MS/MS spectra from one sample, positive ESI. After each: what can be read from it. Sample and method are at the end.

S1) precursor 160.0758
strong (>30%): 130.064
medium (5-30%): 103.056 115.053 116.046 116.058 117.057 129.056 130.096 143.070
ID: Likely formula C10H9NO ([M+H]+, ion C10H10NO+). RT = 37 s.
Peaks:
m/z 130.064 C9H8N+ (CH2O lost)
m/z 115.053 C9H7+ (CH3NO lost)

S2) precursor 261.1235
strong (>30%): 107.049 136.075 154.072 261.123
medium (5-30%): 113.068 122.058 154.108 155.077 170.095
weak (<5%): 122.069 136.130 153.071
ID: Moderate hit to cyclo(tyrosyl-prolyl), O=C1C(Cc2ccc(O)cc2)N=C(O)C2CCCN12; C14H16N2O3 as [M+H]+. The formula is firmer than the structure. RT = 88 s.
Peaks:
m/z 261.123 C14H17N2O3+ (precursor)
m/z 154.072 C7H10N2O2+•
m/z 153.071 C12H9+
m/z 136.075 C8H10NO+
m/z 107.049 C7H7O+

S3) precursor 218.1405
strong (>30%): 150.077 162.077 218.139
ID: Likely formula C11H15N5 ([M+H]+, ion C11H16N5+). RT = 118 s.
Peaks:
m/z 218.139 C11H16N5+ (precursor)
m/z 162.077 C7H8N5+ (C4H8 lost)
m/z 150.077 C6H8N5+ (C5H8 lost)
Possible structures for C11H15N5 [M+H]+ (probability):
9-methyl-N-(3-methylbut-2-enyl)purin-6-amine, CC(C)=CCNc1ncnc2c1ncn2C 0.38
CC(C)=CCNc1ncnc2c1cnn2C 0.17
N-methyl-N-(3-methylbut-2-enyl)-7H-purin-6-amine, CC(C)=CCN(C)c1ncnc2nc[nH]c12 0.04
7-methyl-N-(3-methylbut-2-enyl)purin-6-amine, CC(C)=CCNc1ncnc2ncn(C)c12 0.03
something else 0.38

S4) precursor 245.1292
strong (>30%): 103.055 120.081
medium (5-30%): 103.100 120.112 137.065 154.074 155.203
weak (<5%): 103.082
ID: Composition C14H17N2O2+; not identified further. RT = 120 s.
Peaks:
m/z 154.074 C7H10N2O2+•
m/z 120.081 C8H10N+
m/z 103.055 C8H7+

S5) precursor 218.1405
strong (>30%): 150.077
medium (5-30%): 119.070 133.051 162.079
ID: Likely formula C11H15N5 ([M+H]+, ion C11H16N5+). RT = 121 s.
Peaks:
m/z 150.077 C6H8N5+ (C5H8 lost)
m/z 133.051 C6H5N4+ (C5H11N lost)
Possible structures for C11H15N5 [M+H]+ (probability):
9-methyl-N-(3-methylbut-2-enyl)purin-6-amine, CC(C)=CCNc1ncnc2c1ncn2C 0.50
CC(C)=CCNc1ncnc2c1cnn2C 0.07
7-methyl-N-(3-methylbut-2-enyl)purin-6-amine, CC(C)=CCNc1ncnc2ncn(C)c12 0.07
something else 0.36

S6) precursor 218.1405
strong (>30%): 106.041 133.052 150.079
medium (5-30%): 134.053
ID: Likely formula C11H15N5 ([M+H]+, ion C11H16N5+). Class: Imidazopyrimidines. RT = 121 s.
Peaks:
m/z 133.052 C6H5N4+ (C5H11N lost)
m/z 106.041 C5H4N3+
Possible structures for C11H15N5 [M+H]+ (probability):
N6-Cyclopentyl-9-methyladenine, Cn1cnc2c(NC3CCCC3)ncnc21 0.14
3-methyl-N-(3-methylbut-2-enyl)-7H-purin-6-imine, CC(C)=CCN=c1ncn(C)c2nc[nH]c12 0.07
9-cyclopentyl-8-methylpurin-6-amine, Cc1nc2c(N)ncnc2n1C1CCCC1 0.05
something else 0.74

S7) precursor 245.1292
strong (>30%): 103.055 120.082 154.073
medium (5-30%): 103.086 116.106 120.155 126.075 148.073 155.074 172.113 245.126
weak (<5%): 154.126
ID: Composition C14H17N2O2+; not identified further. Class: Carboxylic acids and derivatives. RT = 123 s.
Peaks:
m/z 245.126 C14H17N2O2+ (precursor)
m/z 154.073 C7H10N2O2+•
m/z 120.082 C8H10N+
m/z 103.086 C4H11N2O+
m/z 103.055 C8H7+

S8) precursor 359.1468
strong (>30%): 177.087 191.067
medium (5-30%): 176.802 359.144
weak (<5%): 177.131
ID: Composition C18H24NaO6+; not identified further. RT = 162 s.
Peaks:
m/z 359.144 C18H24NaO6+ (precursor)
m/z 191.067 C9H12NaO3+
m/z 177.087 C9H14NaO2+

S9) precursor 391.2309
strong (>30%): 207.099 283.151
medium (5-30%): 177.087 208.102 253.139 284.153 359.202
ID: [M+H]+ of Hexa(methoxymethyl)melamine (C15H30N6O6); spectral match. c1(N(COC)COC)nc(N(COC)COC)nc(N(COC)COC)n1. Belongs to Organonitrogen compounds. RT = 166 s.
Peaks:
m/z 359.202 C14H27N6O5+ (CH4O lost)
m/z 283.151 C13H21N3O4+•
m/z 253.139 C9H21N2O6+

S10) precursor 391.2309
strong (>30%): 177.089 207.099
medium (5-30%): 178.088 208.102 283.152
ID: C15H30N6O6, seen as [M+H]+; assigned to Hexa(methoxymethyl)melamine, COCN(COC)c1nc(N(COC)COC)nc(N(COC)COC)n1. Class: Organonitrogen compounds. RT = 166 s.
Peaks:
m/z 283.152 C13H21N3O4+•
m/z 207.099 C8H11N6O+
m/z 177.089 C7H9N6+
Possible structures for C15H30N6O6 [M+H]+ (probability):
Hexa(methoxymethyl)melamine, COCN(COC)c1nc(N(COC)COC)nc(N(COC)COC)n1 0.92
something else 0.08

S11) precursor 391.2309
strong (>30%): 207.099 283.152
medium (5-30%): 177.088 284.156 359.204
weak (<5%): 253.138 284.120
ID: C15H30N6O6, seen as [M+H]+. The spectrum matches Hexa(methoxymethyl)melamine, COCN(COC)c1nc(N(COC)COC)nc(N(COC)COC)n1 (MSI level 2). RT = 167 s.
Peaks:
m/z 359.204 C14H27N6O5+ (CH4O lost)
m/z 283.152 C13H21N3O4+•
m/z 207.099 C8H11N6O+

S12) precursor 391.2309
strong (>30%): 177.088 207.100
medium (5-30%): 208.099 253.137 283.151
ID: C15H30N6O6, seen as [M+H]+; assigned to Hexa(methoxymethyl)melamine, COCN(COC)c1nc(N(COC)COC)nc(N(COC)COC)n1. Class: Organonitrogen compounds. RT = 167 s.
Peaks:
m/z 283.151 C13H21N3O4+•
Possible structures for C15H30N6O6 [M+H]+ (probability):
Hexa(methoxymethyl)melamine, COCN(COC)c1nc(N(COC)COC)nc(N(COC)COC)n1 0.92
something else 0.08

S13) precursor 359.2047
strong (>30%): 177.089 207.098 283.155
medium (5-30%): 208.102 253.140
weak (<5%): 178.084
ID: Composition C14H27N6O5+; not identified further. Class: Organonitrogen compounds. RT = 168 s.
Peaks:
m/z 253.140 C10H17N6O2+
m/z 207.098 C7H15N2O5+
m/z 177.089 C7H9N6+
Possible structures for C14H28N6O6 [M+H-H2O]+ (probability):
COCN(CO)c1nc(N(COC)COC)nc(N(COC)COC)n1 0.30
something else 0.70

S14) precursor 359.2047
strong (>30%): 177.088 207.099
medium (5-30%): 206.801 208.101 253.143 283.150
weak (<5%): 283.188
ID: Composition C14H27N6O5+; not identified further. Class: Organonitrogen compounds. RT = 169 s.
Peaks:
m/z 283.150 C11H19N6O3+ (C3H8O2 lost)
m/z 253.143 C12H19N3O3+•
m/z 207.099 C7H15N2O5+
m/z 177.088 C7H9N6+
Possible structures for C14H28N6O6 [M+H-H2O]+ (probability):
COCN(CO)c1nc(N(COC)COC)nc(N(COC)COC)n1 0.30
something else 0.70

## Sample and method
Organism or sample type: Salinispora goodfellowii
Instrument: 6520 Quadrupole Time-of-Flight LC/MS
Preparation in this study: Cultures grown in A1 medium, extracted with ethyl acetate at day 7 and 12; LC-MS on an Agilent 6520 Q-TOF, positive ionization.
Time: day 12
Setting: isolation site: Madeira Islands
Strain: CNY_666
Medium: A1 medium
Extract: ethyl acetate
Project: Salinispora chemotyping project
